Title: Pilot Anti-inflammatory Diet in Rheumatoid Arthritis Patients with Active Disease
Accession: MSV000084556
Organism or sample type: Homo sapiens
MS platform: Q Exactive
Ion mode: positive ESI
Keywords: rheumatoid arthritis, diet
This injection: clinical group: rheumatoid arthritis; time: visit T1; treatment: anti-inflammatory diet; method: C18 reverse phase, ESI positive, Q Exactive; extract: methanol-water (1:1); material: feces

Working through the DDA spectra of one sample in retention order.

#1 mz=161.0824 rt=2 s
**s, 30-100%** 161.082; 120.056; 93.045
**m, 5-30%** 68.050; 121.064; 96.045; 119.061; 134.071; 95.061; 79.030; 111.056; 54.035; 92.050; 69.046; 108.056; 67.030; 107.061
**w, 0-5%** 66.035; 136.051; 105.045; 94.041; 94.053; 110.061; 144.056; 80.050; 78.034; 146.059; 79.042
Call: Fragment formulas: 120.056 C6H6N3+, 93.045 C5H5N2+, 68.050 C4H6N+. The ion is C8H9N4+.

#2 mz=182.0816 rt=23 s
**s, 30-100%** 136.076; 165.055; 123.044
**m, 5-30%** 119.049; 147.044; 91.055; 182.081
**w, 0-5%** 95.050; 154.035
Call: Fragment formulas: 165.055 C9H9O3+, 136.076 C8H10NO+, 123.044 C7H7O2+, 119.049 C8H7O+. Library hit: Tyrosine; C9H11NO3; [M+H]+; NC(Cc1ccc(O)cc1)C(=O)O. (Organic acids and derivatives > Carboxylic acids and derivatives)

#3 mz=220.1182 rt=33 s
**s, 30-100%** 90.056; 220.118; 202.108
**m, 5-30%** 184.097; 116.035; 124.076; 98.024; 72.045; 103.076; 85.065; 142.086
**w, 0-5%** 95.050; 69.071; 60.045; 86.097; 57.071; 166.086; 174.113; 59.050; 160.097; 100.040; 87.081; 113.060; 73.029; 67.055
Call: Neutral losses: H2O (water) to 202.108, H4O2 (two waters) to 184.097. [M+H]+, C9H17NO5, CC(C)(CO)C(O)C(=O)NCCC(=O)O, pantothenic acid [level 2]. Class: Organic oxygen compounds / Organooxygen compounds.

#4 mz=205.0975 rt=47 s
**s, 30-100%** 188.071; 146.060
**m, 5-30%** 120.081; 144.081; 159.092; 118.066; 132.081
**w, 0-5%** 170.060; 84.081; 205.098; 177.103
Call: The precursor loses H3N (ammonia) to 188.071, CH2O2 (formic acid (or H2O + CO)) to 159.092. Characteristic ions: 159.092 tryptophan immonium. [M+H]+ of Tryptophan (C11H12N2O2); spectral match. c1ccc2c(CC(N)C(=O)O)c[nH]c2c1 Could also be O=C(O)CNCc1c[nH]c2ccccc12. Belongs to Organoheterocyclic compounds / Indoles and derivatives.

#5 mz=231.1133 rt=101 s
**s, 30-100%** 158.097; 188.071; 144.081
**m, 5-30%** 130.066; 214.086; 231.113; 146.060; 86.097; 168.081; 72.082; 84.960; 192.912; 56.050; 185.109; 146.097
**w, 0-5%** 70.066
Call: Assigned ions: 188.071 C11H10NO2+, 158.097 C11H12N+, 144.081 C10H10N+, 130.066 C9H8N+. Formula C13H14N2O2, ion [M+H]+. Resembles Tetrahydroharman-3-carboxylic acid (O=C(O)C1Cc2c([nH]c3ccccc23)C(C)N1) but not peak for peak; possibly an isomer. Class: Alkaloids and derivatives / Harmala alkaloids.

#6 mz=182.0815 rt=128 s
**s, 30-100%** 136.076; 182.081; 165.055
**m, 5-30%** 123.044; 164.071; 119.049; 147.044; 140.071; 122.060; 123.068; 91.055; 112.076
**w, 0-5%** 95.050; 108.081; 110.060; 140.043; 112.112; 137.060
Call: Losses: H3N (ammonia) to 165.055, CH2O2 (formic acid (or H2O + CO)) to 136.076. Characteristic ions: 136.076 tyrosine immonium, 91.055 benzyl/tropylium. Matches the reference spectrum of Tyrosine. Formula C9H11NO3, ion [M+H]+, structure NC(Cc1ccc(O)cc1)C(=O)O. (Carboxylic acids and derivatives)

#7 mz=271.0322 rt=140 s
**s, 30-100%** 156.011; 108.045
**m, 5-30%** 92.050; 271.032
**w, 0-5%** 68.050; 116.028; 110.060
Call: Fragments: 156.011 C6H6NO2S+, 116.028 C3H6N3S+, 110.060 C6H8NO+, 108.045 C6H6NO+, 92.050 C6H6N+. C9H10N4O2S2, seen as [M+H]+. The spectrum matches sulfamethizole, Cc1nnc(NS(=O)(=O)c2ccc(N)cc2)s1 (MSI level 2). Class: Benzene and substituted derivatives.

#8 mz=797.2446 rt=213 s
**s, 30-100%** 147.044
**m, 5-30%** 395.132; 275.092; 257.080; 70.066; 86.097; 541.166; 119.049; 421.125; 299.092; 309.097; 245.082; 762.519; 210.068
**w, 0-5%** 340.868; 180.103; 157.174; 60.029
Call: Unassigned.

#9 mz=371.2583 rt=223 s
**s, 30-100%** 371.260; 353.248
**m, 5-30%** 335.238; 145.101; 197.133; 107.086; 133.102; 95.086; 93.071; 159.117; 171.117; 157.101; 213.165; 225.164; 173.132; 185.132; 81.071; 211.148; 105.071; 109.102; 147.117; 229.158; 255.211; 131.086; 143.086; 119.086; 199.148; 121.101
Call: Main product ions: 353.248 C24H33O2+, 335.238 C24H31O+, 145.101 C11H13+. The ion is C24H35O3+. Likely class: Steroids and steroid derivatives.

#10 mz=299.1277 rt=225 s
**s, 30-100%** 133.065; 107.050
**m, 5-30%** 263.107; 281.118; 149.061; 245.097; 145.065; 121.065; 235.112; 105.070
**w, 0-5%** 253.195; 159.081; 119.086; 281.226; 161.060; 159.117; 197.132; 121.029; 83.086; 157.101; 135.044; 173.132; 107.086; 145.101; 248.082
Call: Losses: H2O (water) to 281.118, H4O2 (two waters) to 263.107. Level 2: Enterolactone | C18H18O4 | [M+H]+ | O=C1OCC(Cc2cccc(O)c2)C1Cc1cccc(O)c1. Compound class: Lignans, neolignans and related compounds / Furanoid lignans.

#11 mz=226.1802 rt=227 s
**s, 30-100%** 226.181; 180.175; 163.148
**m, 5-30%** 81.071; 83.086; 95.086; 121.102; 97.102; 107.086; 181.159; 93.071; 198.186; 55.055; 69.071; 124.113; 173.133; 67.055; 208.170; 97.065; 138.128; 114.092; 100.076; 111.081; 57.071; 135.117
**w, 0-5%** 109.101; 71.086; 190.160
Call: Fragment formulas: 180.175 C12H22N+, 163.148 C12H19+, 83.086 C6H11+, 81.071 C6H9+. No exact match. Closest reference: FA 13:1;O2 ([M+H-H2O]+ 227.1642), shifted by -0.9840 (+HN -O). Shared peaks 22, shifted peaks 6. Ion formula C13H24NO2+. Most simply O replaced by NH (such as acid to amide), position undetermined. The link is tentative.

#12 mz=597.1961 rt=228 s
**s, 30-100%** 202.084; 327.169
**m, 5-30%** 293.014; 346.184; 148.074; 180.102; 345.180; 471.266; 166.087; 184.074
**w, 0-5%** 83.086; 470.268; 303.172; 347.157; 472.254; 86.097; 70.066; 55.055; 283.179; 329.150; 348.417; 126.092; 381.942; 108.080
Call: Not annotated.
